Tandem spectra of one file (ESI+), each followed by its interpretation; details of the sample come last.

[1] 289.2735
85.1018   100 "C6H13+"
89.0603   26
97.1019   3
99.1174   5 "C7H15+ (C10H22O3 lost)"
107.0707   23 "C4H11O3+ (C13H26 lost)"
107.0861   3
109.1017   3
171.1382   13
271.2066   7
271.2425   3
Best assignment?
Likely formula C17H36O3 ([M+H]+, ion C17H37O3+). (p = 0.95). It comes off at 651 s.

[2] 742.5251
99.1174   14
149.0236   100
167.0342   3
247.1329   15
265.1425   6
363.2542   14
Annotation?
Unassigned. It comes off at 687 s.

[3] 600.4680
85.1018   16 "C6H13+"
87.0446   6 "C4H7O2+"
89.0603   100 "C4H9O2+"
97.1018   3
111.1172   3
117.0914   6 "C6H13O2+"
133.0861   57 "C6H13O3+"
177.1124   20 "C8H17O4+"
221.1389   5 "C10H21O5+"
257.2475   7 "C16H33O2+"
301.2745   5 "C18H37O3+"
415.2516   3
583.4415   11 "C30H63O10+ (NH3 lost)"
600.4683   4 "C30H66NO10+ (precursor)"
What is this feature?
Likely formula C30H62O10 ([M+NH4]+, ion C30H66NO10+). Likely class: Organooxygen compounds. (p = 0.96). It comes off at 651 s.
Chance of each structure for C30H62O10 [M+NH4]+: CCCCCCCCCCOCC(C)OCC(C)OCCOCCOCCOCCOCCOCCOCCO, p=0.51 | Polidocanol, CCCCCCCCCCCCOCCOCCOCCOCCOCCOCCOCCOCCOCCO, p=0.03 | something else, p=0.46

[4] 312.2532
81.0706   9 "C6H9+"
83.0862   7 "C6H11+"
93.0706   12 "C7H9+"
94.0660   5 "C6H8N+"
95.0862   62 "C7H11+"
96.0816   28 "C6H10N+"
97.1017   4 "C7H13+"
109.1019   14 "C8H13+"
110.0609   6 "C6H8NO+"
123.1178   6 "C9H15+ (C9H19NO3 lost)"
138.0918   17 "C8H12NO+ (C10H22O2 lost)"
156.1023   100 "C8H14NO2+ (C10H20O lost)"
174.0921   9
182.1907   71 "C12H24N+ (C6H10O3 lost)"
188.1085   4
270.1498   5
Which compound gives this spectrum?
Best ion formula, uncertain: C18H34NO3+. (p = 0.81). It comes off at 668 s.

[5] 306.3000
85.1018   88 "C6H13+"
87.0447   9 "C4H7O2+"
89.0603   53
99.1173   9 "C7H15+"
107.0707   100 "C4H11O3+ (C13H29N lost)"
113.1329   7 "C8H17+ (C9H23NO3 lost)"
127.1484   3
179.1432   5
180.1461   6
270.2297   5
288.2406   13
289.2737   28 "C17H37O3+ (NH3 lost)"
Which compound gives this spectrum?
Likely formula C17H36O3 ([M+NH4]+, ion C17H40NO3+). (p = 0.92). It comes off at 655 s.
Chance of each structure for C17H36O3 [M+NH4]+: 2-(2-tridecoxyethoxy)ethanol, CCCCCCCCCCCCCOCCOCCO, p=0.16 | 2-[2-(11-methyldodecoxy)ethoxy]ethanol, CC(C)CCCCCCCCCCOCCOCCO, p=0.08 | CCC(C)CCCCCCCCCOCCOCCO (in silico), p=0.03 | something else, p=0.73

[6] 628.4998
83.0861   3 "C6H11+"
85.1019   17 "C6H13+"
87.0448   6 "C4H7O2+"
89.0604   100 "C4H9O2+"
97.1018   6 "C7H13+"
107.0710   4 "C4H11O3+"
111.1170   3 "C8H15+"
117.0915   7 "C6H13O2+"
130.0865   4
133.0862   54 "C6H13O3+"
177.1124   18 "C8H17O4+"
241.2539   4 "C16H33O+"
285.2791   7 "C18H37O2+"
415.2531   5
611.4774   10
628.4978   6 "C32H70NO10+ (precursor)"
What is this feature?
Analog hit: Polidocanol | CCCCCCCCCCCCOCCOCCOCCOCCOCCOCCOCCOCCOCCO | [M+NH4]+ | delta +28.0313 | +C2H4. So [M+NH4]+ of C32H66O10. Suggests C2H4 more (chain two carbons longer, or two methyls). Treat the relationship as a lead only. It comes off at 678 s.

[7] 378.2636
75.0449   3
129.0701   100 "C10H9+"
157.1013   32 "C12H13+"
185.0962   62 "C13H13O+ (C9H23NO3 lost)"
203.1065   10 "C13H15O2+ (C9H21NO2 lost)"
231.1020   5
255.2318   23 "C16H31O2+ (C6H5NO2 lost)"
259.1694   70 "C17H23O2+ (C5H13NO2 lost)"
305.1743   3
361.2388   5 "C22H33O4+ (NH3 lost)"
Best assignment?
Composition C22H36NO4+; not identified further. (p = 0.99). It comes off at 664 s.

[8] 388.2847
79.0550   5 "C6H7+"
81.0706   15 "C6H9+"
91.0548   6 "C7H7+"
93.0704   23 "C7H9+"
95.0861   9 "C7H11+"
105.0703   7 "C8H9+"
107.0860   18 "C8H11+"
108.0813   7 "C7H10N+"
109.1015   8 "C8H13+"
119.0860   6 "C9H11+"
121.1016   8 "C9H13+"
123.1173   5 "C9H15+"
124.0761   4 "C7H10NO+"
133.1014   5 "C10H13+"
138.0914   15 "C8H12NO+"
145.1016   4 "C11H13+"
147.1171   4 "C11H15+"
148.1121   4 "C10H14N+"
149.1327   7 "C11H17+"
159.1174   4 "C12H15+"
370.2747   4 "C24H36NO2+ (H2O lost)"
388.2850   100 "C24H38NO3+ (precursor)"
What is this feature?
Composition C24H38NO3+; not identified further. (p = 0.99). It comes off at 703 s.

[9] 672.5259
83.0863   4 "C6H11+"
85.1018   18 "C6H13+"
87.0446   7 "C4H7O2+"
89.0604   100 "C4H9O2+"
97.1018   5 "C7H13+"
107.0709   3
111.1172   3
117.0915   8 "C6H13O2+"
130.0865   4
133.0862   55 "C6H13O3+"
177.1123   17 "C8H17O4+"
221.1387   5 "C10H21O5+"
285.2791   5 "C18H37O2+"
329.3049   3
459.2792   4
655.4983   6
672.5257   5 "C34H74NO11+ (precursor)"
Identity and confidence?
Likely formula C34H70O11 ([M+NH4]+, ion C34H74NO11+). Likely class: Organooxygen compounds. (p = 0.97). It comes off at 677 s.
Chance of each structure for C34H70O11 [M+NH4]+: CCCCCCCCCCCCCCOCCOCCOCCOCCOCCOCCOCCOCCOCCOCCO, p=0.50 | something else, p=0.50

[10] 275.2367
81.0706   19 "C6H9+ (C13H22O lost)"
85.1017   17 "C6H13+ (C13H18O lost)"
89.0603   34
95.0861   40 "C7H11+ (C12H20O lost)"
107.0707   38
107.0859   12 "C8H11+ (C11H20O lost)"
109.1015   21 "C8H13+ (C11H18O lost)"
119.0859   11 "C9H11+ (C10H20O lost)"
121.1013   17 "C9H13+ (C10H18O lost)"
123.1173   12 "C9H15+ (C10H16O lost)"
133.1015   11 "C10H13+ (C9H18O lost)"
135.1172   20 "C10H15+ (C9H16O lost)"
147.1171   14 "C11H15+ (C8H16O lost)"
149.1332   17 "C11H17+ (C8H14O lost)"
159.1174   11 "C12H15+ (C7H16O lost)"
161.1328   13 "C12H17+ (C7H14O lost)"
173.1327   17 "C13H17+ (C6H14O lost)"
175.1479   10 "C13H19+ (C6H12O lost)"
187.1488   10 "C14H19+ (C5H12O lost)"
201.1641   34 "C15H21+ (C4H10O lost)"
257.2267   100 "C19H29+ (H2O lost)"
275.2378   72 "C19H31O+ (precursor)"
Which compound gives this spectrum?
Composition C19H31O+; not identified further. (p = 1.00). It comes off at 651 s.

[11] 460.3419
111.0809   6 "C7H11O+"
173.0600   13 "C11H9O2+"
195.1382   17 "C12H19O2+"
219.0654   34 "C12H11O4+"
229.1226   11 "C15H17O2+"
231.1743   6 "C16H23O+"
257.1175   5
275.1279   80 "C16H19O4+ (C12H27N lost)"
285.1852   13 "C19H25O2+ (C9H21NO2 lost)"
301.2152   5
313.1799   13
331.1906   100 "C20H27O4+ (C8H19N lost)"
369.2427   18
387.2531   19 "C24H35O4+ (C4H11N lost)"
425.3047   17 "C28H41O3+ (H2O + NH3 lost)"
What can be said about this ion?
Composition C28H46NO4+; not identified further. (p = 0.95). It comes off at 671 s.

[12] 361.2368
75.0446   3
129.0701   100 "C10H9+"
157.1012   34 "C12H13+"
185.0963   41 "C13H13O+ (C9H20O3 lost)"
255.2323   6
259.1687   21
Identity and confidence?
Likely formula C22H32O4 ([M+H]+, ion C22H33O4+). (p = 0.93). It comes off at 664 s.

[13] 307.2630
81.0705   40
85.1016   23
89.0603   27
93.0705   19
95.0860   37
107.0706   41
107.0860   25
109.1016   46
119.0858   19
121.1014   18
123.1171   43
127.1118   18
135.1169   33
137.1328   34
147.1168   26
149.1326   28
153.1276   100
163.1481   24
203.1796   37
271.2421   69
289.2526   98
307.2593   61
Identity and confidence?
No annotation. It comes off at 660 s.

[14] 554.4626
83.0860   5 "C6H11+"
85.1019   19 "C6H13+"
87.0447   4 "C4H7O2+"
89.0603   100
91.9499   6
97.1019   5 "C7H13+"
99.1182   4
107.0710   5 "C4H11O3+"
130.0867   4
133.0861   62
135.1030   3
141.1638   3
177.1116   23
285.3033   4
299.2951   7 "C19H39O2+"
327.2019   11 "C14H31O8+"
344.2178   3
355.0696   4
537.4357   17 "C29H61O8+ (NH3 lost)"
What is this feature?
Likely formula C29H60O8 ([M+NH4]+, ion C29H64NO8+). Likely class: Organooxygen compounds. (p = 0.97). It comes off at 694 s.
Chance of each structure for C29H60O8 [M+NH4]+: CCCCCCCCCCCCCCCOCCOCCOCCOCCOCCOCCOCCO, p=0.48 | something else, p=0.52

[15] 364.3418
85.1018   21 "C6H13+"
89.0604   100
97.1019   3
99.1174   7 "C7H15+"
107.0708   6 "C4H11O3+"
130.0859   4
133.0862   36
149.0236   79
150.0269   43
151.0967   85 "C6H15O4+"
167.0344   4
168.0374   4
285.2807   3
347.3159   23 "C20H43O4+ (NH3 lost)"
Identity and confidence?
Likely formula C20H42O4 ([M+NH4]+, ion C20H46NO4+). (p = 0.93). It comes off at 682 s.
Chance of each structure for C20H42O4 [M+NH4]+: 2-[2-(2-tetradecoxyethoxy)ethoxy]ethanol, CCCCCCCCCCCCCCOCCOCCOCCO, p=0.30 | something else, p=0.70

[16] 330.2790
81.0705   5 "C6H9+"
109.1021   5 "C8H13+"
125.1214   5
145.9874   4
162.0914   100 "C10H12NO+ (C12H24 lost)"
201.7732   4
274.2166   92 "C18H28NO+ (C4H8 lost)"
330.2792   78 "C22H36NO+ (precursor)"
Annotation?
Composition C22H36NO+; not identified further. (p = 1.00). It comes off at 663 s.
Chance of each structure for C22H35NO [M+H]+: 1-(2,4,6-tritert-butylphenyl)pyrrolidin-2-one, CC(C)(C)c1cc(C(C)(C)C)c(N2CCCC2=O)c(C(C)(C)C)c1, p=0.13 | N-(2,4,6-tritert-butylphenyl)but-2-enamide, CC=CC(=O)Nc1c(C(C)(C)C)cc(C(C)(C)C)cc1C(C)(C)C, p=0.09 | something else, p=0.78

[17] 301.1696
180.0817   4 "C13H10N+ (C8H11N lost)"
194.0966   100 "C14H12N+ (C7H9N lost)"
195.1045   76 "C14H13N+•"
209.1072   4 "C14H13N2+ (C7H8 lost)"
285.1385   23 "C20H17N2+ (CH4 lost)"
286.1465   58 "C20H18N2+•"
301.1701   34 "C21H21N2+ (precursor)"
Identity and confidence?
Likely formula C21H20N2 ([M+H]+, ion C21H21N2+). (p = 0.89). It comes off at 662 s.

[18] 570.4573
85.1018   19 "C6H13+"
87.0447   4 "C4H7O2+"
89.0603   100 "C4H9O2+"
97.1016   4 "C7H13+"
99.1171   3
102.1151   3
117.0919   5 "C6H13O2+"
117.9412   3
130.0870   4
133.0861   65 "C6H13O3+"
169.9226   4
177.1120   24 "C8H17O4+"
227.2008   6 "C14H27O2+"
240.2465   3
271.2642   8 "C17H35O2+"
371.2280   11 "C16H35O9+ (C13H29N lost)"
474.2485   3
553.4307   15 "C29H61O9+ (NH3 lost)"
570.4571   6 "C29H64NO9+ (precursor)"
Annotation?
Likely formula C29H60O9 ([M+NH4]+, ion C29H64NO9+). Likely class: Organooxygen compounds. (p = 0.96). It comes off at 665 s.
Chance of each structure for C29H60O9 [M+NH4]+: CCCCCCCCCCCCCOCCOCCOCCOCCOCCOCCOCCOCCO, p=0.30 | CC(C)CCCCCCCCCCOCCOCCOCCOCCOCCOCCOCCOCCO, p=0.07 | something else, p=0.63

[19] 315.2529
79.0552   4
81.0706   13 "C6H9+"
93.0705   9 "C7H9+"
95.0863   7
97.0655   9 "C6H9O+"
97.1017   9 "C7H13+"
107.0863   6 "C8H11+"
111.1172   6 "C8H15+"
121.1016   39 "C9H13+ (C9H22O4 lost)"
131.0858   6 "C10H11+ (C8H24O4 lost)"
139.1120   57 "C9H15O+ (C9H20O3 lost)"
149.0963   11 "C10H13O+ (C8H22O3 lost)"
157.1226   10 "C9H17O2+ (C9H18O2 lost)"
167.1070   8 "C10H15O2+ (C8H20O2 lost)"
185.1177   12 "C10H17O3+ (C8H18O lost)"
190.1216   3
203.1281   100 "C10H19O4+ (C8H16 lost)"
259.1907   32 "C14H27O4+ (C4H8 lost)"
315.2535   9 "C18H35O4+ (precursor)"
Best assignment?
Level 2: Dibutyl sebacate | C18H34O4 | [M+H]+ | CCCCOC(=O)CCCCCCCCC(=O)OCCCC Stereochemistry is not determined. (Lipids and lipid-like molecules > Fatty Acyls). It comes off at 669 s.

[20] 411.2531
91.0549   47 "C7H7+"
105.0704   20 "C8H9+"
107.0495   8 "C7H7O+"
117.0703   23 "C9H9+"
119.0859   4 "C9H11+"
131.0858   95 "C10H11+"
133.1014   8 "C10H13+"
135.0807   50 "C9H11O+"
143.0854   7 "C11H11+"
159.1172   5 "C12H15+"
171.1168   10 "C13H15+"
173.1328   86 "C13H17+"
181.1019   5 "C14H13+"
185.1327   11 "C14H17+"
193.1018   12 "C15H13+"
207.0815   6 "C15H11O+"
221.1327   5 "C17H17+ (C9H18O4 lost)"
231.1164   10
263.1797   100 "C20H23+ (C6H12O4 lost)"
273.1643   13
291.1752   5 "C21H23O+ (C5H12O3 lost)"
337.2179   4 "C23H29O2+ (C3H6O2 lost)"
What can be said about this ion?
Composition C26H35O4+; not identified further. (p = 1.00). It comes off at 669 s.

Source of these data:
Source given for the study: environmental samples
Mass spectrometer: Q Exactive
Study design: Marine dissolved organic matter from surface seawater at a pier was analysed by two-dimensional LC-MS/MS. Fractions from the first-dimension separation and pooled samples were measured, with blanks for background.
Material: seawater dissolved organic matter
Method: acidic mobile phase
Setting: surface seawater, pier
Study: 2D-DOM I
